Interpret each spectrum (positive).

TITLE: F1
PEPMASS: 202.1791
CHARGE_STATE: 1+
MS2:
58.065;133,
69.070;265 [C5H9+],
71.085;268 [C5H11+],
81.069;125 [C6H9+],
83.085;382 [C6H11+],
97.064;131 [C6H9O+],
97.101;187 [C7H13+],
99.080;298 [C6H11O+],
104.070;999,
107.085;177 [C8H11+ (C3H13NO2 lost)],
111.080;128 [C7H11O+ (C4H13NO lost)],
118.085;133,
125.095;176 [C8H13O+ (C3H11NO lost)],
128.106;139,
142.122;124,
149.132;492 [C11H17+ (2 H2O + NH3 lost)],
167.142;319 [C11H19O+ (H2O + NH3 lost)],
170.117;865
END
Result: The ion is C11H24NO2+. Elutes at 5.6 min.

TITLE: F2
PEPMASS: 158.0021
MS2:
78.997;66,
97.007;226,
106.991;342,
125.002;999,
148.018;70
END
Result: No confident match or formula. Elutes at 5.6 min.

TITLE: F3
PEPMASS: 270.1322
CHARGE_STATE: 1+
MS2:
69.070;97 [C5H9+],
84.044;279 [C4H6NO+],
86.096;51 [C5H12N+],
95.049;82 [C6H7O+],
126.054;65 [C6H8NO2+],
127.075;104 [C7H11O2+],
129.054;113 [C6H9O3+],
142.049;76 [C6H8NO3+],
144.065;612 [C6H10NO3+],
150.090;150 [C9H12NO+],
154.049;98 [C7H8NO3+],
154.122;65 [C9H16NO+],
158.080;45 [C7H12NO3+],
182.117;233 [C10H16NO2+ (C3H4O3 lost)],
186.075;175 [C8H12NO4+ (C5H8O lost)],
210.111;999 [C11H16NO3+ (C2H4O2 lost)],
238.154;136,
242.137;199 [C12H20NO4+ (CO lost)]
END
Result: The ion is C13H20NO5+. Elutes at 5.6 min.

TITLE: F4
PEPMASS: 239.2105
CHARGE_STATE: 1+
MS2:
89.059;37,
151.122;197 [C9H15N2+ (C5H12O lost)],
221.200;968 [C14H25N2+ (H2O lost)],
239.210;999 [C14H27N2O+ precursor]
END
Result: Likely formula C14H26N2O ([M+H]+, ion C14H27N2O+). Elutes at 5.6 min.

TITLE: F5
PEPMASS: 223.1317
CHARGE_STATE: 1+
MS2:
79.054;180 [C6H7+],
93.069;413 [C7H9+],
107.048;163 [C7H7O+],
107.085;173 [C8H11+],
119.085;292 [C9H11+],
121.064;329 [C8H9O+],
121.100;596 [C9H13+],
135.116;195 [C10H15+ (C3H4O3 lost)],
145.100;245 [C11H13+ (C2H6O3 lost)],
159.116;253 [C12H15+ (CH2O2 + H2O lost)],
163.111;999 [C11H15O+ (C2H4O2 lost)],
165.054;544 [C9H9O3+ (C4H10 lost)],
165.090;328 [C10H13O2+ (C3H6O lost)],
177.126;257 [C12H17O+ (CH2O2 lost)],
205.121;272 [C13H17O2+ (H2O lost)],
206.116;167,
206.153;519,
223.131;407 [C13H19O3+ precursor]
END
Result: The ion is C13H19O3+. Elutes at 5.6 min.

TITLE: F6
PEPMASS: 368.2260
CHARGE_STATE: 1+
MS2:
59.049;226 [C3H7O+],
87.043;43 [C4H7O2+],
103.075;999 [C5H11O2+],
115.038;58 [C5H7O3+],
161.116;185 [C8H17O3+],
173.080;386 [C8H13O4+],
219.158;40 [C11H23O4+],
237.168;42 [C11H25O5+]
END
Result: Likely formula C16H30O8 ([M+NH4]+, ion C16H34NO8+). Elutes at 5.7 min.

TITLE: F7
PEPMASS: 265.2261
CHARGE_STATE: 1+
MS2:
109.100;26,
114.127;32,
152.106;34,
166.122;41 [C10H16NO+ (C6H13N lost)],
191.129;38,
193.194;27,
218.189;152 [C15H24N+ (CH5NO lost)],
219.172;26,
220.205;97 [C15H26N+ (CH3NO lost)],
222.184;121 [C14H24NO+ (C2H5N lost)],
236.199;574 [C15H26NO+ (CH3N lost)],
248.199;853 [C16H26NO+ (NH3 lost)],
265.226;999 [C16H29N2O+ precursor]
END
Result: The ion is C16H29N2O+. Elutes at 5.7 min.

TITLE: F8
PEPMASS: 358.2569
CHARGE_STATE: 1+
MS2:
73.045;49,
86.096;276 [C5H12N+],
100.111;232 [C6H14N+],
111.080;46 [C7H11O+],
114.091;154 [C6H12NO+],
154.122;68 [C9H16NO+],
158.117;999 [C8H16NO2+],
172.132;879 [C9H18NO2+],
183.101;80 [C10H15O3+],
186.148;136 [C10H20NO2+],
193.121;60 [C12H17O2+],
208.131;89,
225.147;75 [C13H21O3+],
226.142;61 [C12H20NO3+],
258.169;582 [C13H24NO4+],
322.236;150 [C19H32NO3+ (2 H2O lost)],
340.247;282 [C19H34NO4+ (H2O lost)],
358.258;921 [C19H36NO5+ precursor]
END
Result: The ion is C19H36NO5+. Elutes at 5.7 min.

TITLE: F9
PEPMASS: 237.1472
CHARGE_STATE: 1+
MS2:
93.069;27 [C7H9+],
99.043;26 [C5H7O2+],
107.085;22 [C8H11+],
109.064;29 [C7H9O+],
121.064;40 [C8H9O+],
131.085;26 [C10H11+],
133.100;22 [C10H13+],
135.080;38 [C9H11O+],
137.059;44 [C8H9O2+],
139.075;33 [C8H11O2+ (C6H10O lost)],
151.074;21 [C9H11O2+ (C5H10O lost)],
159.116;223 [C12H15+ (C2H6O3 lost)],
163.074;71 [C10H11O2+ (C4H10O lost)],
173.131;26 [C13H17+ (CH2O2 + H2O lost)],
177.126;75 [C12H17O+ (C2H4O2 lost)],
181.085;144 [C10H13O3+ (C4H8 lost)],
219.136;83 [C14H19O2+ (H2O lost)],
237.147;999 [C14H21O3+ precursor]
END
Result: The ion is C14H21O3+. Elutes at 5.7 min.

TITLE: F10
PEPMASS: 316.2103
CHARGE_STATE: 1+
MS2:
83.049;150 [C5H7O+],
99.043;208 [C5H7O2+],
100.112;56,
116.070;47,
127.075;999 [C7H11O2+],
153.091;46 [C9H13O2+],
181.121;36,
186.148;90 [C10H20NO2+],
231.137;36,
252.158;77 [C14H22NO3+ (C2H8O2 lost)],
263.163;53 [C16H23O3+ (2 H2O + NH3 lost)],
281.173;78 [C16H25O4+ (H2O + NH3 lost)]
END
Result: Likely formula C16H26O5 ([M+NH4]+, ion C16H30NO5+). Elutes at 5.7 min.

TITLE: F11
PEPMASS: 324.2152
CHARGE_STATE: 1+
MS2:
159.116;32,
206.116;47 [C12H16NO2+],
288.194;110 [C18H26NO2+ (2 H2O lost)],
306.204;999 [C18H28NO3+ (H2O lost)],
324.215;302 [C18H30NO4+ precursor]
END
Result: Likely formula C18H29NO4 ([M+H]+, ion C18H30NO4+). Elutes at 5.7 min.

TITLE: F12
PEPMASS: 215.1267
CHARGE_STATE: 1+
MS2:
81.069;65 [C6H9+],
95.085;178 [C7H11+],
97.064;115 [C6H9O+],
101.095;80 [C6H13O+],
105.069;114 [C8H9+],
113.095;63 [C7H13O+],
119.085;280 [C9H11+ (C2H8O4 lost)],
123.080;618 [C8H11O+ (C3H8O3 lost)],
129.090;325 [C7H13O2+ (C4H6O2 lost)],
133.064;77 [C9H9O+ (C2H10O3 lost)],
137.095;266 [C9H13O+ (C2H6O3 lost)],
147.080;91 [C10H11O+ (CH8O3 lost)],
151.074;999 [C9H11O2+ (C2H8O2 lost)],
155.106;211 [C9H15O2+ (C2H4O2 lost)],
165.090;234 [C10H13O2+ (CH6O2 lost)],
183.101;76 [C10H15O3+ (CH4O lost)],
197.116;97 [C11H17O3+ (H2O lost)],
215.125;80 [C11H19O4+ precursor]
END
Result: The ion is C11H19O4+. Elutes at 5.7 min.

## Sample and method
Listed for the study as a whole: environmental samples, Synechococcus
Mass spectrometer: Q Exactive Plus
Preparation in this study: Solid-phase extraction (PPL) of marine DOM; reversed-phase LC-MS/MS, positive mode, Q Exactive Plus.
Material: algal extract
Method: positive mode MS2, Q Exactive Plus
Title: DOM Inter-Laboratory-LCMS-2021-Lab030
